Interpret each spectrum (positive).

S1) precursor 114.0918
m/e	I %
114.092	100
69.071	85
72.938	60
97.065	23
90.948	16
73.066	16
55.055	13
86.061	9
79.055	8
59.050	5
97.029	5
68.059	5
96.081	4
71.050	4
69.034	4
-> Composition C6H12NO+; not identified further. It comes off at 4.5 min.
Peak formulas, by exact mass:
  55.055 C4H7+ (C2H5NO lost)
  59.050 C3H7O+ (C3H5N lost)
  69.034 C4H5O+ (C2H7N lost)
  69.071 C5H9+ (CH3NO lost)
  71.050 C4H7O+ (C2H5N lost)
  73.066 C4H9O+ (C2H3N lost)
  79.055 C6H7+ (H2O + NH3 lost)
  86.061 C4H8NO+ (C2H4 lost)
  96.081 C6H10N+ (H2O lost)
  97.065 C6H9O+ (NH3 lost)
  114.092 precursor

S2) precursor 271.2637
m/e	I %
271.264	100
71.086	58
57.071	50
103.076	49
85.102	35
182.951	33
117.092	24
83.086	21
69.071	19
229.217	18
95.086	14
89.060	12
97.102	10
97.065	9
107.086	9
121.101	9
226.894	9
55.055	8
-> C17H35O2+; most likely C17H34O2 as [M+H]+. No structure assigned. Class: Fatty Acyls. It comes off at 4.3 min.
Peak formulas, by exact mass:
  55.055 C4H7+
  57.071 C4H9+
  69.071 C5H9+
  71.086 C5H11+
  83.086 C6H11+
  85.102 C6H13+
  95.086 C7H11+
  97.065 C6H9O+
  97.102 C7H13+
  103.076 C5H11O2+
  107.086 C8H11+
  117.092 C6H13O2+
  121.101 C9H13+
  229.217 C14H29O2+ (C3H6 lost)
  271.264 precursor
Chance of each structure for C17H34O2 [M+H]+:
  Methyl hexadecanoate, CCCCCCCCCCCCCCCC(=O)OC: 0.37
  not listed: 0.63

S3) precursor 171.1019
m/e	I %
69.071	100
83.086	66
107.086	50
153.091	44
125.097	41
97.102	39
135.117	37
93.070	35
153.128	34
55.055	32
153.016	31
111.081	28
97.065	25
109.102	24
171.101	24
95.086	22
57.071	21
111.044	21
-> C9H15O3+; most likely C9H14O3 as [M+H]+. No structure assigned. It comes off at 4.0 min.
Peak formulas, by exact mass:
  55.055 C4H7+
  57.071 C4H9+
  69.071 C5H9+
  83.086 C6H11+ (C3H4O3 lost)
  93.070 C7H9+ (C2H6O3 lost)
  95.086 C7H11+ (C2H4O3 lost)
  97.065 C6H9O+ (C3H6O2 lost)
  97.102 C7H13+ (C2H2O3 lost)
  107.086 C8H11+ (CH2O2 + H2O lost)
  109.102 C8H13+ (CH2O3 lost)
  111.044 C6H7O2+ (C3H8O lost)
  111.081 C7H11O+ (C2H4O2 lost)
  125.097 C8H13O+ (CH2O2 lost)
  153.091 C9H13O2+ (H2O lost)
  171.101 precursor
Chance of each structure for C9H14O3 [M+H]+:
  4-hydroxybut-2-enyl 2-methylbut-2-enoate, CC=C(C)C(=O)OCC=CCO: 0.18
  [(Z)-hex-2-enyl] 2-oxopropanoate, CCCC=CCOC(=O)C(C)=O: 0.04
  not listed: 0.78

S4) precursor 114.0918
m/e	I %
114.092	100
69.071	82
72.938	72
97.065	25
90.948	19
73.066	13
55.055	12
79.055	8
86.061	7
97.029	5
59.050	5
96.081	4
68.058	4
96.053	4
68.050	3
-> Composition C6H12NO+; not identified further. It comes off at 4.0 min.
Peak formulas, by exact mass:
  55.055 C4H7+ (C2H5NO lost)
  59.050 C3H7O+ (C3H5N lost)
  68.050 C4H6N+ (C2H6O lost)
  69.071 C5H9+ (CH3NO lost)
  73.066 C4H9O+ (C2H3N lost)
  79.055 C6H7+ (H2O + NH3 lost)
  86.061 C4H8NO+ (C2H4 lost)
  96.081 C6H10N+ (H2O lost)
  97.065 C6H9O+ (NH3 lost)
  114.092 precursor

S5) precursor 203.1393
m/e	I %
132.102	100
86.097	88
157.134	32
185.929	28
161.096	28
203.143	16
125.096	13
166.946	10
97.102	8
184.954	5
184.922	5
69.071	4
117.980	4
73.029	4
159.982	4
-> C9H19N2O3+; most likely C9H18N2O3 as [M+H]+. No structure assigned. Class: Carboxylic acids and derivatives. It comes off at 4.6 min.
Peak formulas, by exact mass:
  69.071 C5H9+
  73.029 C3H5O2+
  86.097 C5H12N+
  97.102 C7H13+
  125.096 C8H13O+ (CH6N2O2 lost)
  132.102 C6H14NO2+ (C3H5NO lost)
  157.134 C8H17N2O+ (CH2O2 lost)
Chance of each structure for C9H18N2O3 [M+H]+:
  Ala-Leu, CC(C)CC(NC(=O)C(C)N)C(=O)O: 0.35
  Ala-Ile, CCC(C)C(NC(=O)C(C)N)C(=O)O: 0.35
  not listed: 0.30

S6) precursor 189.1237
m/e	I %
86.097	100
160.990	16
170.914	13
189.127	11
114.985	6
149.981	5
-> C8H17N2O3+; most likely C8H16N2O3 as [M+H]+. No structure assigned. Class: Carboxylic acids and derivatives. It comes off at 4.5 min.
Peak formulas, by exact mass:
  86.097 C5H12N+
Chance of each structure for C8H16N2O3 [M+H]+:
  Gly-Leu, CC(C)CC(NC(=O)CN)C(=O)O: 0.21
  CCCNC(C)C(=O)NCC(=O)O (in silico): 0.03
  not listed: 0.76

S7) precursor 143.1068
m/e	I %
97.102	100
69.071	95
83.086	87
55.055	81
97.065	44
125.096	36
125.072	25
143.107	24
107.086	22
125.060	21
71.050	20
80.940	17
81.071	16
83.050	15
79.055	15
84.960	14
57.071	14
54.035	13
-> C8H15O2+; most likely C8H14O2 as [M+H]+. No structure assigned. It comes off at 4.2 min.
Peak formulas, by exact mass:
  55.055 C4H7+ (C4H8O2 lost)
  57.071 C4H9+ (C4H6O2 lost)
  69.071 C5H9+ (C3H6O2 lost)
  71.050 C4H7O+ (C4H8O lost)
  79.055 C6H7+ (C2H8O2 lost)
  81.071 C6H9+ (C2H6O2 lost)
  83.050 C5H7O+ (C3H8O lost)
  83.086 C6H11+ (C2H4O2 lost)
  97.065 C6H9O+ (C2H6O lost)
  97.102 C7H13+ (CH2O2 lost)
  107.086 C8H11+ (2 H2O lost)
  125.096 C8H13O+ (H2O lost)
  143.107 precursor

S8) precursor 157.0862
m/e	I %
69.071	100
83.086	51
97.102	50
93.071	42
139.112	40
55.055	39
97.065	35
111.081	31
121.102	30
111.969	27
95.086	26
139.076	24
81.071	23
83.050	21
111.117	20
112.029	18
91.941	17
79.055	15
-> Composition C8H13O3+; not identified further. It comes off at 4.5 min.
Peak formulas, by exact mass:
  55.055 C4H7+
  69.071 C5H9+ (C3H4O3 lost)
  79.055 C6H7+ (C2H6O3 lost)
  81.071 C6H9+ (C2H4O3 lost)
  83.050 C5H7O+ (C3H6O2 lost)
  83.086 C6H11+ (C2H2O3 lost)
  93.071 C7H9+ (CH2O2 + H2O lost)
  95.086 C7H11+ (CH2O3 lost)
  97.065 C6H9O+ (C2H4O2 lost)
  111.081 C7H11O+ (CH2O2 lost)
  139.076 C8H11O2+ (H2O lost)

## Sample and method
Source: Mus musculus
Instrument: Q-Exactive
Study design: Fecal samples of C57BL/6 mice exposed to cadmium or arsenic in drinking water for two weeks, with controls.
Material: feces
Time: 2 weeks exposure
Method: nanoLC Q-Exactive positive DDA
Strain: C57BL/6
Medium: drinking water
Project: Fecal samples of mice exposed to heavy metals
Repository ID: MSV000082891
